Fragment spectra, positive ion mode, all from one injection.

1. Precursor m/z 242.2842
57.070 17 C4H9+
69.070 1 C5H9+
71.086 20 C5H11+
81.070 2
85.102 1 C6H13+
91.927 1
93.070 2
95.086 3
109.101 1
130.159 7 C8H20N+
197.012 1
198.976 1
242.284 100 precursor
Identity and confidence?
Ion formula C16H36N+; adduct and structure open. Class: Organonitrogen compounds. Elutes at 4.7 min.

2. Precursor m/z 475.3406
81.070 36 C6H9+
95.086 42 C7H11+
107.086 25 C8H11+
109.101 32 C8H13+
119.086 21 C9H11+
121.101 24 C9H13+
123.117 22 C9H15+
133.065 100 C9H9O+
133.101 25 C10H13+
297.133 35
439.320 27 C29H43O3+
447.244 24
457.332 29 C29H45O4+
475.344 78 precursor
Which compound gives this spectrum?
Tentative composition C29H47O5+. Another ion of the same compound would help confirm this. Elutes at 4.6 min.

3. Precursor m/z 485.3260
95.086 38 C7H11+
107.086 28 C8H11+
109.101 28 C8H13+
119.086 32 C9H11+
121.101 41 C9H13+
145.101 32 C11H13+
159.117 39 C12H15+
173.133 37 C13H17+
187.148 83 C14H19+
189.164 52 C14H21+
191.180 82 C14H23+
205.159 100 C14H21O+
233.154 61 C15H21O2+
393.316 59
Which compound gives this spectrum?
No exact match. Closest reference: Asiatic Acid, CC1CCC2(C(=O)O)CCC3(C)C(=CCC4C5(C)CC(O)C(O)C(C)(CO)C5CCC43C)C2C1C ([M+H-H2O]+ 471.3469), shifted by +13.9793 (+O -H2). That gives C30H45O5+. Treat the relationship as a lead only. Elutes at 4.6 min.

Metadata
Species: Mus musculus
Acquired on: Q Exactive
Study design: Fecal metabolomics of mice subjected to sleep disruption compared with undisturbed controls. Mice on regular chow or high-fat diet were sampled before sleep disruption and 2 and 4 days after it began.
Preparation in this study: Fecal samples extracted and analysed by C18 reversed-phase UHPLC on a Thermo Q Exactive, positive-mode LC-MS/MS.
Medium: high-fat diet
Strain: C57BL/6N
Method: C18 RP UHPLC, Q Exactive, positive mode
Treatment: sleep disruption
Time: day 4 of sleep disruption
Latitude and longitude as deposited: 42.06 N, 87.67 W
Material: feces
Title: ONR MouseStudy
Tags: Sleep Disruption
